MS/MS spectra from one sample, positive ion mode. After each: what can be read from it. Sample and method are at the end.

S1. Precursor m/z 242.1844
- HIGH, 20-100%: 242.185 [C12H24N3O2+ (precursor)], 225.158 [C12H21N2O2+ (NH3 lost)]
- MID, 5-20%: 226.160, 197.163 [C11H21N2O+ (CH3NO lost)]
- LOW, 0-5%: 169.096 [C8H13N2O2+ (C4H11N lost)], 141.101 [C7H13N2O+], 129.102 [C6H13N2O+], 113.109 [C6H13N2+]
ID: Ion C12H24N3O2+, likely [M+H]+ of C12H23N3O2; structure open. Confidence 0.72. Eluted at 0.8 min.
Possible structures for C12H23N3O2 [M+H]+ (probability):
  3-(4-aminobutyl)-6-(2-methylpropyl)piperazine-2,5-dione, CC(C)CC1NC(=O)C(CCCCN)NC1=O (40%)
  3-(4-aminobutyl)-6-[(2S)-butan-2-yl]piperazine-2,5-dione, CCC(C)C1NC(=O)C(CCCCN)NC1=O (in silico) (10%)
  other (50%)

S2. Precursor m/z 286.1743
- HIGH, 20-100%: 171.111 [C8H15N2O2+], 116.070 [C5H10NO2+]
- MID, 5-20%: 286.176 [C13H24N3O4+ (precursor)], 213.154, 185.165 [C10H21N2O+], 143.117 [C7H15N2O+]
- LOW, 0-5%: 117.073
ID: Ion C13H24N3O4+, likely [M+H]+ of C13H23N3O4; structure open. Confidence 0.99. Eluted at 0.8 min.
Possible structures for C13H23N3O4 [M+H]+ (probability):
  Ala-Val-Pro, CC(N)C(=O)NC(C(=O)N1CCCC1C(=O)O)C(C)C (5%)
  CC(C)CC(N)C(=O)NCC(=O)N1CCCC1C(=O)O (5%)
  Gly-Leu-Pro, CC(C)CC(NC(=O)CN)C(=O)N1CCCC1C(=O)O (4%)
  other (86%)

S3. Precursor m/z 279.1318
- HIGH, 20-100%: 279.132 [C14H19N2O4+ (precursor)], 136.074 [C8H10NO+], 116.070 [C5H10NO2+]
- LOW, 0-5%: 263.100, 262.108 [C14H16NO4+ (NH3 lost)], 246.078, 244.166, 235.083, 166.086, 156.081, 143.119, 137.081 [C5H13O4+], 129.105, 120.075, 119.046 [C3H7N2O3+], 117.071, 112.089, 110.072, 91.054 [C7H7+]
ID: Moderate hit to tyrosyl-proline, NC(Cc1ccc(O)cc1)C(=O)N1CCCC1C(=O)O; C14H18N2O4 as [M+H]+. The formula is firmer than the structure. Belongs to Carboxylic acids and derivatives. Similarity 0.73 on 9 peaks. Eluted at 0.8 min.

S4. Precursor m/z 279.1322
- HIGH, 20-100%: 279.132, 136.075 [C8H10NO+], 116.070 [C5H10NO2+]
- LOW, 0-5%: 263.100, 262.108 [C14H16NO4+ (NH3 lost)], 175.084, 147.045 [C9H7O2+], 129.101, 117.075, 114.055 [C5H8NO2+]
ID: Formula C14H18N2O4, ion [M+H]+. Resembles tyrosyl-proline (NC(Cc1ccc(O)cc1)C(=O)N1CCCC1C(=O)O) but not peak for peak; possibly an isomer. (Organic acids and derivatives > Carboxylic acids and derivatives). Eluted at 0.9 min.

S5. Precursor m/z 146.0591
- HIGH, 20-100%: 146.059 [C9H8NO+ (precursor)], 118.063 [C8H8N+ (CO lost)]
- LOW, 0-5%: 130.083, 130.042, 119.068, 119.053, 117.063, 91.039, 86.091
ID: The ion is C9H8NO+. Confidence 0.92. Eluted at 1.0 min.

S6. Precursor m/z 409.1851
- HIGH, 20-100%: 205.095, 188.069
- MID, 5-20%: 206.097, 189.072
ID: The ion is C22H25N4O4+. Confidence 0.99. Eluted at 1.0 min.

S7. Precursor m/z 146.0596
- HIGH, 20-100%: 146.060 [C9H8NO+ (precursor)]
- MID, 5-20%: 118.066 [C8H8N+ (CO lost)]
- LOW, 0-5%: 119.058, 117.056, 100.076, 91.056 [C7H7+ (C2HNO lost)], 84.084
ID: The ion is C9H8NO+. Confidence 1.00. Eluted at 1.1 min.

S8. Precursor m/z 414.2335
- HIGH, 20-100%: 244.128 [C10H18N3O4+]
- MID, 5-20%: 414.232 [C18H32N5O6+ (precursor)], 245.133, 244.090 [C9H14N3O5+], 205.096 [C11H13N2O2+], 188.070 [C11H10NO2+], 147.076 [C5H11N2O3+], 143.115
ID: Ion C18H32N5O6+, likely [M+H]+ of C18H31N5O6; structure open. Likely class: Polypeptides. Confidence 0.95. Eluted at 1.1 min.
Possible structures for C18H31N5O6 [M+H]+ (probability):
  CC(N)C(=O)NC(C(=O)N1CCCC1C(=O)NC(CCC(N)=O)C(=O)O)C(C)C (in silico) (6%)
  CCC(C)C(NC(=O)CN)C(=O)N1CCCC1C(=O)NC(CCC(N)=O)C(=O)O (in silico) (6%)
  CC(C)CC(NC(=O)CN)C(=O)N1CCCC1C(=O)NC(CCC(N)=O)C(=O)O (in silico) (4%)
  other (84%)

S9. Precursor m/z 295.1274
- HIGH, 20-100%: 295.127 [C14H19N2O5+ (precursor)], 293.112, 166.086 [C9H12NO2+], 120.079
- MID, 5-20%: 293.158, 287.185, 278.091, 277.117 [C14H17N2O4+ (H2O lost)], 247.164, 247.105 [C13H15N2O3+ (CH4O2 lost)], 244.139, 232.097 [C13H14NO3+ (CH5NO2 lost)], 227.109, 219.157, 212.105, 202.079, 187.106 [C8H15N2O3+], 186.083, 167.087, 136.069, 130.063, 110.071
ID: Ion C14H19N2O5+, likely [M+H]+ of C14H18N2O5; structure open. Confidence 0.91. Eluted at 1.5 min.
Possible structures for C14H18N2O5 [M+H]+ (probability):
  Glutamylphenylalanine, NC(CCC(=O)NC(Cc1ccccc1)C(=O)O)C(=O)O (35%)
  CC(=O)NC(CO)C(=O)NC(Cc1ccccc1)C(=O)O (7%)
  Gaburedin A, O=C(O)CCCNC(=O)NC(Cc1ccccc1)C(=O)O (6%)
  4-amino-4-[(1-carboxy-2-phenylethyl)carbamoyl]butanoic acid, NC(CCC(=O)O)C(=O)NC(Cc1ccccc1)C(=O)O (3%)
  other (49%)

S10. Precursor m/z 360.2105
- HIGH, 20-100%: 360.209 [C16H30N3O6+ (precursor)], 227.174 [C12H23N2O2+], 199.179 [C11H23N2O+]
- MID, 5-20%: 358.198, 247.127 [C10H19N2O5+], 244.126, 228.174, 226.118 [C10H16N3O3+], 200.183, 116.071 [C5H10NO2+], 110.070 [C5H8N3+], 86.096 [C5H12N+]
- LOW, 0-5%: 246.138, 129.100
ID: Ion C16H30N3O6+, likely [M+H]+ of C16H29N3O6; structure open. Confidence 0.97. Eluted at 1.6 min.
Possible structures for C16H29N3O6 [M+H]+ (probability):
  Leu-Leu-Asp, CC(C)CC(N)C(=O)NC(CC(C)C)C(=O)NC(CC(=O)O)C(=O)O (11%)
  Ile-Ile-Asp, CCC(C)C(N)C(=O)NC(C(=O)NC(CC(=O)O)C(=O)O)C(C)CC (10%)
  Leu-Ile-Asp, CCC(C)C(NC(=O)C(N)CC(C)C)C(=O)NC(CC(=O)O)C(=O)O (10%)
  Ile-Leu-Asp, CCC(C)C(N)C(=O)NC(CC(C)C)C(=O)NC(CC(=O)O)C(=O)O (10%)
  other (59%)

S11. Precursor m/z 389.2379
- HIGH, 20-100%: 389.237 [C17H33N4O6+ (precursor)], 270.180 [C13H24N3O3+], 229.152 [C11H21N2O3+], 219.132 [C9H19N2O4+], 171.111 [C8H15N2O2+]
- MID, 5-20%: 387.218, 371.224, 276.153 [C11H22N3O5+], 271.181, 258.143 [C11H20N3O4+], 244.129 [C10H18N3O4+], 242.188 [C12H24N3O2+], 230.153, 225.160 [C12H21N2O2+], 217.117 [C9H17N2O4+], 201.121, 157.098 [C7H13N2O2+], 129.102 [C6H13N2O+], 120.066 [C4H10NO3+]
- LOW, 0-5%: 272.158 [C12H22N3O4+], 261.125 [C14H17N2O3+], 175.110
ID: Ion C17H33N4O6+, likely [M+H]+ of C17H32N4O6; structure open. Confidence 0.97. Eluted at 2.0 min.
Possible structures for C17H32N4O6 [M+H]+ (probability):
  CC(N)C(=O)NC(C(=O)NC(C(=O)NC(C(=O)O)C(C)O)C(C)C)C(C)C (6%)
  CC(C)CC(N)C(=O)NCC(=O)NC(C(=O)NC(C(=O)O)C(C)O)C(C)C (in silico) (4%)
  other (90%)

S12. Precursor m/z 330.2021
- HIGH, 20-100%: 330.202 [C15H28N3O5+ (precursor)], 244.162, 213.158 [C11H21N2O2+], 213.125 [C10H17N2O3+], 201.122 [C9H17N2O3+], 195.112 [C10H15N2O2+], 185.165 [C10H21N2O+], 175.090, 173.128 [C8H17N2O2+], 128.108 [C7H14NO+], 104.054
- MID, 5-20%: 328.218, 312.192 [C15H26N3O4+ (H2O lost)], 229.154 [C11H21N2O3+], 218.116 [C13H16NO2+], 217.117 [C9H17N2O4+], 203.086, 199.143 [C10H19N2O2+], 186.164, 185.126, 183.150 [C10H19N2O+], 171.111 [C8H15N2O2+]
ID: Ion C15H28N3O5+, likely [M+H]+ of C15H27N3O5; structure open. Confidence 0.97. Eluted at 2.4 min.

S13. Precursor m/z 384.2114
- HIGH, 20-100%: 384.212 [C18H30N3O6+ (precursor)], 338.206 [C17H28N3O4+ (CH2O2 lost)], 267.131 [C13H19N2O4+], 215.139 [C10H19N2O3+]
- MID, 5-20%: 367.206, 366.200 [C18H28N3O5+ (H2O lost)], 268.132, 239.139 [C12H19N2O3+], 235.105, 216.133 [C9H18N3O3+]
- LOW, 0-5%: 339.220, 185.167, 154.085 [C8H12NO2+]
ID: Ion C18H30N3O6+, likely [M+H]+ of C18H29N3O6; structure open. Confidence 0.92. Eluted at 3.6 min.

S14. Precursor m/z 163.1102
- HIGH, 20-100%: 163.110 [C11H15O+ (precursor)], 135.081 [C9H11O+ (C2H4 lost)], 107.047 [C7H7O+ (C4H8 lost)]
- MID, 5-20%: 146.058, 136.084, 108.049
ID: The ion is C11H15O+. Confidence 1.00. Eluted at 4.1 min.
Possible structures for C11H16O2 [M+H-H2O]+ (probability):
  1-(4-ethoxyphenyl)propan-1-ol, CCOc1ccc(C(O)CC)cc1 (18%)
  other (82%)

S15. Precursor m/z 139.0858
- HIGH, 20-100%: 139.085 [C7H11N2O+ (precursor)], 121.077 [C7H9N2+ (H2O lost)]
- MID, 5-20%: 121.051, 97.072
- LOW, 0-5%: 109.077 [C6H9N2+ (CH2O lost)]
ID: Ion C7H11N2O+, likely [M+H]+ of C7H10N2O; structure open. Confidence 0.90. Eluted at 4.2 min.
Possible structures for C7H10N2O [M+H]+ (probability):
  1-(3-methyl-1,2-dihydropyrazin-6-yl)ethanone, CC(=O)C1=CN=C(C)CN1 (40%)
  3-(2-methyl-1H-imidazol-5-yl)prop-2-en-1-ol, Cc1ncc(C=CCO)[nH]1 (7%)
  1,3a,5,6,7,7a-hexahydroindazol-4-one, O=C1CCCC2NN=CC12 (6%)
  other (47%)

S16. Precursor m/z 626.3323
- HIGH, 20-100%: 626.332 [C31H44N7O7+ (precursor)], 512.261, 511.263, 398.175, 327.209, 326.204, 301.125, 273.132, 229.149, 211.142, 183.148 [C10H19N2O+]
- MID, 5-20%: 623.045, 399.187, 398.127 [C21H20NO7+], 274.134, 245.123, 230.158 [C9H20N5O2+], 212.147, 207.060, 206.051, 188.045 [C9H6N3O2+], 184.156 [C8H18N5+]
ID: Ion C31H44N7O7+, likely [M+H]+ of C31H43N7O7; structure open. Confidence 0.94. Eluted at 4.4 min.

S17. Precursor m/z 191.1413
- HIGH, 20-100%: 191.142 [C13H19O+ (precursor)], 135.080 [C9H11O+ (C4H8 lost)]
- MID, 5-20%: 149.095 [C10H13O+ (C3H6 lost)]
- LOW, 0-5%: 150.102, 136.080, 121.092, 121.063 [C8H9O+ (C5H10 lost)], 107.051, 106.067, 91.049
ID: The ion is C13H19O+. Confidence 1.00. Eluted at 5.0 min.

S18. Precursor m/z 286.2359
- HIGH, 20-100%: 286.238 [C16H32NO3+ (precursor)], 132.101 [C6H14NO2+]
- MID, 5-20%: 268.222, 268.186, 240.233 [C15H30NO+ (CH2O2 lost)], 240.152, 238.929, 133.103, 86.094, 86.074, 80.949
ID: Ion C16H32NO3+, likely [M+H]+ of C16H31NO3; structure open. Likely class: Carboxylic acids and derivatives. Confidence 0.90. Eluted at 5.7 min.
Possible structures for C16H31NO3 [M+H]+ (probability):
  Leu-C10:0, CCCCCCCCCC(=O)NC(CC(C)C)C(=O)O (17%)
  other (83%)

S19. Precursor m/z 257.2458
- HIGH, 20-100%: 257.246 [C16H33O2+ (precursor)]
- MID, 5-20%: 103.075 [C5H11O2+]
- LOW, 0-5%: 239.228, 237.222, 205.182, 201.179, 187.171 [C11H23O2+ (C5H10 lost)], 173.149, 167.141, 164.157, 145.123 [C8H17O2+], 131.107 [C7H15O2+], 123.089, 121.084, 117.087, 115.069, 111.077, 101.059 [C5H9O2+], 95.089, 93.069 [C7H9+], 89.059, 85.100 [C6H13+]
ID: The ion is C16H33O2+. Confidence 0.98. Eluted at 7.7 min.
Possible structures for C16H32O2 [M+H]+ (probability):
  Methyl pentadecanoate, CCCCCCCCCCCCCCC(=O)OC (33%)
  Ethyl myristate, CCCCCCCCCCCCCC(=O)OCC (9%)
  Palmitic acid, CCCCCCCCCCCCCCCC(=O)O (5%)
  other (53%)

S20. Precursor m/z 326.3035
- HIGH, 20-100%: 303.300, 285.279 [C18H37O2+ (C2H3N lost)], 269.150, 268.285, 267.268 [C18H35O+ (C2H5NO lost)], 257.250, 123.116 [C9H15+]
- MID, 5-20%: 311.026, 303.245, 290.294, 286.275 [C17H36NO2+ (C3H4 lost)], 271.760, 268.263 [C17H34NO+ (C3H6O lost)], 243.245, 237.218, 145.097, 109.100 [C8H13+]
ID: The ion is C20H40NO2+. Confidence 0.94. Eluted at 8.2 min.

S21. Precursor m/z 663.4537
- HIGH, 20-100%: 663.451 [C42H64O4P+ (precursor)], 607.393 [C38H56O4P+ (C4H8 lost)], 551.324 [C34H48O4P+], 495.268 [C30H40O4P+], 439.198, 383.140 [C22H24O4P+], 327.075 [C18H16O4P+]
- MID, 5-20%: 608.380, 553.344, 552.318, 551.231, 496.263, 440.211, 439.133, 384.147, 328.077, 307.119, 251.054
- LOW, 0-5%: 496.194, 351.088, 305.094, 197.128
ID: C42H63O4P, [M+H]+: Tris(2,4-di-tert-butylphenyl)phosphate or an isomer (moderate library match). CC(C)(C)c1ccc(OP(=O)(Oc2ccc(C(C)(C)C)cc2C(C)(C)C)Oc2ccc(C(C)(C)C)cc2C(C)(C)C)c(C(C)(C)C)c1. Belongs to Organic acids and derivatives / Organic phosphoric acids and derivatives. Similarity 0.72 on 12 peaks. Eluted at 9.0 min.

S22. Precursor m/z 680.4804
- HIGH, 20-100%: 664.455, 663.450 [C42H64O4P+ (NH3 lost)], 607.384 [C38H56O4P+ (C4H11N lost)], 552.329 [C33H47NO4P+], 551.327 [C34H48O4P+], 496.275, 495.261 [C30H40O4P+], 439.200 [C26H32O4P+], 383.139 [C22H24O4P+], 327.074
- MID, 5-20%: 666.463 [C41H65NO4P+ (CH2 lost)], 665.470, 664.342, 663.326, 608.390, 607.341, 440.201, 384.143, 328.075, 307.110, 251.054
- LOW, 0-5%: 253.073
ID: The ion is C42H67NO4P+. Likely class: Organic phosphoric acids and derivatives. Confidence 0.94. Eluted at 9.1 min.

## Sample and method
Organism or sample type: Staphylococcus capitis
MS platform: maXis
Medium: Tryptic Soy Broth
Extract: methanol
Setting: healthy human skin isolate
Material: bacterial culture supernatant extract
Project: Staphylococcus healthy skin isolates
